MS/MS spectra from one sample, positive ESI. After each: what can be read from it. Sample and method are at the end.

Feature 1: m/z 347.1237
mass=79.0549 | ab=50 | id=C6H7+
mass=81.0705 | ab=59 | id=C6H9+
mass=91.0549 | ab=69 | id=C7H7+
mass=93.0705 | ab=84 | id=C7H9+
mass=95.0496 | ab=80 | id=C6H7O+
mass=95.0859 | ab=56 | id=C7H11+
mass=107.0858 | ab=57 | id=C8H11+
mass=109.0652 | ab=58 | id=C7H9O+
mass=119.0860 | ab=74 | id=C9H11+
mass=131.0855 | ab=65 | id=C10H11+
mass=135.0807 | ab=70
mass=145.1014 | ab=72
mass=149.0599 | ab=84 | id=C9H9O2+
mass=149.0965 | ab=61 | id=C10H13O+
mass=157.1007 | ab=95 | id=C12H13+
mass=161.0965 | ab=65 | id=C11H13O+
mass=163.0756 | ab=50 | id=C10H11O2+
mass=163.1124 | ab=124 | id=C11H15O+
mass=173.0965 | ab=53 | id=C12H13O+
mass=195.1176 | ab=51 | id=C15H15+
mass=203.1067 | ab=50 | id=C13H15O2+
mass=213.1281 | ab=53 | id=C15H17O+
mass=255.0759 | ab=68 | id=C14H11N2O3+
mass=269.0920 | ab=85 | id=C15H13N2O3+
mass=273.0856 | ab=52
mass=283.1067 | ab=173
mass=283.1340 | ab=70
mass=283.1691 | ab=65
mass=293.0924 | ab=65 | id=C17H13N2O3+
mass=301.1151 | ab=56
mass=301.1447 | ab=53
mass=301.1808 | ab=77
mass=311.1017 | ab=516
mass=311.1566 | ab=98
mass=329.1128 | ab=999 | id=C17H17N2O5+
mass=329.1693 | ab=118
Call: Ion formula C17H19N2O6+; adduct and structure open. Estimated probability 0.94. Observed at 4.8 min.

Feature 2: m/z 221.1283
mass=137.1073 | ab=581 | id=C8H13N2+
mass=161.1073 | ab=999 | id=C10H13N2+
mass=179.1179 | ab=877 | id=C10H15N2O+
Call: C12H17N2O2+; most likely C12H16N2O2 as [M+H]+. No structure assigned. Likely class: Benzene and substituted derivatives. Estimated probability 0.99. Observed at 4.8 min.
Structure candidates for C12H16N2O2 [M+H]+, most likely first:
N-(2-acetamido-4,5-dimethylphenyl)acetamide, CC(=O)Nc1cc(C)c(C)cc1NC(C)=O: 0.30
something else: 0.70

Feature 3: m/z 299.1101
mass=91.0547 | ab=23 | id=C7H7+
mass=93.0702 | ab=28 | id=C7H9+
mass=95.0494 | ab=45 | id=C6H7O+
mass=95.0858 | ab=35 | id=C7H11+
mass=97.0651 | ab=28 | id=C6H9O+
mass=105.0702 | ab=31 | id=C8H9+
mass=107.0860 | ab=33 | id=C8H11+
mass=109.0653 | ab=42 | id=C7H9O+
mass=109.1014 | ab=31 | id=C8H13+
mass=119.0858 | ab=35 | id=C9H11+
mass=121.0648 | ab=22 | id=C8H9O+
mass=121.1012 | ab=27
mass=123.0807 | ab=37 | id=C8H11O+
mass=125.0597 | ab=25 | id=C7H9O2+
mass=127.0370 | ab=41 | id=C4H8NaO3+
mass=133.1011 | ab=32
mass=135.0808 | ab=25
mass=144.0420 | ab=51
mass=147.0803 | ab=27 | id=C10H11O+
mass=147.1169 | ab=24 | id=C11H15+
mass=157.1013 | ab=31 | id=C12H13+
mass=160.0732 | ab=43
mass=161.0956 | ab=35 | id=C11H13O+
mass=175.1118 | ab=34
mass=191.1065 | ab=22
mass=193.1223 | ab=23
mass=195.0630 | ab=172 | id=C8H12NaO4+
mass=203.1065 | ab=29
mass=213.0734 | ab=339 | id=C8H14NaO5+
mass=217.1227 | ab=48
mass=221.1175 | ab=22
mass=235.0961 | ab=22
mass=235.1317 | ab=41
mass=263.1276 | ab=55
mass=281.1386 | ab=23
mass=299.1099 | ab=999 | id=C12H20NaO7+ (precursor)
Call: C12H20NaO7+; most likely C12H20O7 as [M+Na]+. No structure assigned. Estimated probability 0.95. Observed at 4.8 min.
Structure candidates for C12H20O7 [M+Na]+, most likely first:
3R-[3R-(3R-Hydroxybutyryloxy)-butyryloxy)buteric acid, CC(O)CC(=O)OC(C)CC(=O)OC(C)CC(=O)O: 0.49
something else: 0.51

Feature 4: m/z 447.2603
mass=81.0341 | ab=48 | id=C5H5O+
mass=81.0705 | ab=53 | id=C6H9+
mass=83.0496 | ab=58 | id=C5H7O+
mass=86.0970 | ab=537 | id=C5H12N+
mass=93.0705 | ab=73 | id=C7H9+
mass=95.0499 | ab=73 | id=C6H7O+
mass=98.0605 | ab=92 | id=C5H8NO+
mass=105.0704 | ab=52 | id=C8H9+
mass=109.0652 | ab=54 | id=C7H9O+
mass=111.0445 | ab=52 | id=C6H7O2+
mass=119.0860 | ab=53 | id=C9H11+
mass=120.0814 | ab=127 | id=C8H10N+
mass=131.0859 | ab=56 | id=C10H11+
mass=141.1023 | ab=801 | id=C7H13N2O+
mass=157.1329 | ab=51 | id=C8H17N2O+
mass=166.0862 | ab=254 | id=C9H12NO2+
mass=169.0971 | ab=999 | id=C8H13N2O2+
mass=173.0963 | ab=46 | id=C12H13O+
mass=175.1127 | ab=47 | id=C12H15O+
mass=183.1491 | ab=547 | id=C10H19N2O+
mass=187.1089 | ab=53 | id=C8H15N2O3+
mass=188.0712 | ab=127 | id=C11H10NO2+
mass=193.0487 | ab=46
mass=199.1131 | ab=43 | id=C14H15O+
mass=211.1441 | ab=587 | id=C11H19N2O2+
mass=215.1393 | ab=69 | id=C10H19N2O3+
mass=237.1232 | ab=214 | id=C12H17N2O3+
mass=282.1816 | ab=240 | id=C14H24N3O3+
mass=297.1509 | ab=46
mass=334.1757 | ab=892 | id=C17H24N3O4+
mass=383.1506 | ab=65
mass=394.1571 | ab=49
mass=401.1566 | ab=53
mass=429.1504 | ab=102
mass=429.1983 | ab=59
mass=447.2606 | ab=529 | id=C23H35N4O5+ (precursor)
Call: C23H35N4O5+; most likely C23H34N4O5 as [M+H]+. No structure assigned. Likely class: Polypeptides. Estimated probability 0.93. Observed at 4.9 min.
Structure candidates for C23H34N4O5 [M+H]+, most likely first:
CC(C)CC(N)C(=O)N1CCCC1C(=O)NC(C)C(=O)NC(Cc1ccccc1)C(=O)O (in silico): 0.06
CCC(C)C(N)C(=O)N1CCCC1C(=O)NC(C)C(=O)NC(Cc1ccccc1)C(=O)O (in silico): 0.04
something else: 0.90

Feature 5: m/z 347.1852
mass=93.0703 | ab=229 | id=C7H9+
mass=95.0860 | ab=168 | id=C7H11+
mass=101.0597 | ab=227 | id=C5H9O2+
mass=105.0702 | ab=190 | id=C8H9+
mass=107.0860 | ab=178 | id=C8H11+
mass=109.0651 | ab=213 | id=C7H9O+
mass=119.0858 | ab=189 | id=C9H11+
mass=121.0649 | ab=259 | id=C8H9O+
mass=121.1015 | ab=181
mass=131.0858 | ab=171 | id=C10H11+
mass=133.1014 | ab=171
mass=139.0845 | ab=450
mass=145.1013 | ab=304
mass=147.0806 | ab=183 | id=C10H11O+
mass=149.0601 | ab=347 | id=C9H9O2+
mass=157.1013 | ab=291 | id=C12H13+
mass=163.0750 | ab=371 | id=C10H11O2+
mass=163.1117 | ab=242 | id=C11H15O+
mass=173.1330 | ab=163 | id=C13H17+
mass=181.0860 | ab=180 | id=C10H13O3+
mass=191.0702 | ab=285 | id=C11H11O3+
mass=203.1065 | ab=229 | id=C13H15O2+
mass=219.0651 | ab=165 | id=C12H11O4+
mass=227.1067 | ab=174 | id=C15H15O2+
mass=231.1022 | ab=187 | id=C14H15O3+
mass=255.1022 | ab=165
mass=269.1548 | ab=320 | id=C18H21O2+
mass=273.1117 | ab=312 | id=C16H17O4+
mass=283.1690 | ab=244 | id=C19H23O2+
mass=287.1630 | ab=355
mass=301.1802 | ab=529 | id=C19H25O3+
mass=311.1627 | ab=381
mass=329.1044 | ab=324
mass=329.1406 | ab=188
mass=329.1755 | ab=999 | id=C20H25O4+
mass=347.1865 | ab=927 | id=C20H27O5+ (precursor)
Call: Ion formula C20H27O5+; adduct and structure open. Estimated probability 0.99. Observed at 4.7 min.

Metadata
Source given for the study: environmental samples
Instrument: Q Exactive
Extract: PPL solid-phase extraction
Material: seawater dissolved organic matter
Method: positive mode
Study: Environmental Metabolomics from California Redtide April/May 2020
